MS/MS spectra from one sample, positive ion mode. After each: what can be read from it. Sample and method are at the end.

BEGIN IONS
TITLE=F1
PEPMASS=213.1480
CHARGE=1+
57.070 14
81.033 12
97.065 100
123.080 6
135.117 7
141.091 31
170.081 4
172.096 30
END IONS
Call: Peaks explained: 141.091 C8H13O2+, 97.065 C6H9O+. The ion is C12H21O3+. Elutes at 178 s.

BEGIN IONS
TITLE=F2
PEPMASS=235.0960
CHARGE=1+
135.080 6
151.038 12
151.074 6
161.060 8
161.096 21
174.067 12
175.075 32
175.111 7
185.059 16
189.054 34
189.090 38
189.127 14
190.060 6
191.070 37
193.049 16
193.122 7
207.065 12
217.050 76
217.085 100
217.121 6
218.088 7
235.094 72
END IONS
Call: The ion is C13H15O4+. Elutes at 184 s.

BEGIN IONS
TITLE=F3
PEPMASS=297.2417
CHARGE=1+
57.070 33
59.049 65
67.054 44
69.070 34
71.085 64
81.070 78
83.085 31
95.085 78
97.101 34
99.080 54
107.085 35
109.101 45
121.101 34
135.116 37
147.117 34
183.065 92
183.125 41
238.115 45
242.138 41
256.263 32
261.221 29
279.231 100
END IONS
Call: The ion is C18H33O3+. Elutes at 194 s.

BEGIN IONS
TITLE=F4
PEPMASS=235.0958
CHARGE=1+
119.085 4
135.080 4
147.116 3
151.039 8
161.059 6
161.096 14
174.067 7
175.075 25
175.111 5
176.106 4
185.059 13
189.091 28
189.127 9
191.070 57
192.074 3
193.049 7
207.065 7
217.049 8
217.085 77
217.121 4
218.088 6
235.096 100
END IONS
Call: Main product ions: 217.085 C13H13O3+, 191.070 C11H11O3+, 189.091 C12H13O2+, 175.075 C11H11O2+. The ion is C13H15O4+. Elutes at 195 s.

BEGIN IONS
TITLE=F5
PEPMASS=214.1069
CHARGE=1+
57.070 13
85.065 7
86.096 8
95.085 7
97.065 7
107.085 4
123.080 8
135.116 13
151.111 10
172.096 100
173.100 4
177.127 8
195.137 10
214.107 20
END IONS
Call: The ion is C10H16NO4+. Elutes at 192 s.

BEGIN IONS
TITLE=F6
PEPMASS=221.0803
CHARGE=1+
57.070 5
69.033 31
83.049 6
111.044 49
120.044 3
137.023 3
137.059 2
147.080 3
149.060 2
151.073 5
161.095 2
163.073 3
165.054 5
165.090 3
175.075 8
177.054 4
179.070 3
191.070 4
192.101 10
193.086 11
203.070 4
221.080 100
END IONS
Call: The ion is C12H13O4+. Elutes at 185 s.

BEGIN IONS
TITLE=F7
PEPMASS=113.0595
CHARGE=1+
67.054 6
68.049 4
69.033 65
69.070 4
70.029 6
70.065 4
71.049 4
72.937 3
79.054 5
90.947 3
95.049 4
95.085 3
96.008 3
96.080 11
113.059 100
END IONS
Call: The ion is C6H9O2+. Elutes at 193 s.
Ranked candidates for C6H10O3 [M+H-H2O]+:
  (Hydroxyethyl)methacrylate, C=C(C)C(=O)OCCO, p=0.39
  not listed, p=0.61

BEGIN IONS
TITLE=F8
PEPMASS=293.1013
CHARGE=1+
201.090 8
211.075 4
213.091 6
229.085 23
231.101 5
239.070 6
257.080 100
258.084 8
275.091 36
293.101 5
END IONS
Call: C15H16O6, seen as [M+H]+. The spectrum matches Altenuene, COc1cc(O)c2c(c1)C1=CC(O)C(O)CC1(C)OC2=O (MSI level 2). Elutes at 186 s.

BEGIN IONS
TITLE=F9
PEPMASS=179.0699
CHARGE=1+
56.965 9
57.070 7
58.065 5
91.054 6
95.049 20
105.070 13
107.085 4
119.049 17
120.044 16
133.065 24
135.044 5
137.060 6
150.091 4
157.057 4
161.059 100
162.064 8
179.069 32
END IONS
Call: Ion C10H11O3+, likely [M+H]+ of C10H10O3; structure open. Elutes at 178 s.

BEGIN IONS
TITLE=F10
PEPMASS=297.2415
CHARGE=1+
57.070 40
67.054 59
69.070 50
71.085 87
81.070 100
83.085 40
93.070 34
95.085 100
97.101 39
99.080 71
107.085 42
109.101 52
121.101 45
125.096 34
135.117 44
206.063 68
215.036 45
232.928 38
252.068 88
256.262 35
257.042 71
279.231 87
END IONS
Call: Fragments: 279.231 C18H31O2+, 95.085 C7H11+, 81.070 C6H9+, 71.085 C5H11+. The ion is C18H33O3+. Elutes at 179 s.

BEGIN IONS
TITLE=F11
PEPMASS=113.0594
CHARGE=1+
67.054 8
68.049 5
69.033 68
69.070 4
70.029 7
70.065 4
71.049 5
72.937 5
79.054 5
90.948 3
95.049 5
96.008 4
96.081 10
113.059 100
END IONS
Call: Fragment formulas: 95.049 C6H7O+, 69.033 C4H5O+, 67.054 C5H7+. The ion is C6H9O2+. May be an in-source fragment. Elutes at 182 s.

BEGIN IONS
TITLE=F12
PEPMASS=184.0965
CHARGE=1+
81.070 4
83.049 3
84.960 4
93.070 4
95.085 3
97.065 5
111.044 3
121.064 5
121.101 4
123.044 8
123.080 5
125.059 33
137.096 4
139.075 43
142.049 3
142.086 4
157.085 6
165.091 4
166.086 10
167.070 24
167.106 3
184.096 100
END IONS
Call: Main product ions: 167.070 C9H11O3+, 166.086 C9H12NO2+, 157.085 C8H13O3+, 139.075 C8H11O2+, 125.059 C7H9O2+, 123.044 C7H7O2+. The ion is C9H14NO3+. Elutes at 185 s.

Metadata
Sample origin: Alternaria
Acquired on: Q Exactive
Study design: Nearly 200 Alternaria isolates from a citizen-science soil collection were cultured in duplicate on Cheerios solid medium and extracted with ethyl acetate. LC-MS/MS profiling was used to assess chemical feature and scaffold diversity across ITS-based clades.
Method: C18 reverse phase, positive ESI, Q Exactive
Material: fungal culture extract
Extract: ethyl acetate
Time: 3 weeks
Data set: Chemical and Genetic Fungal Diversity
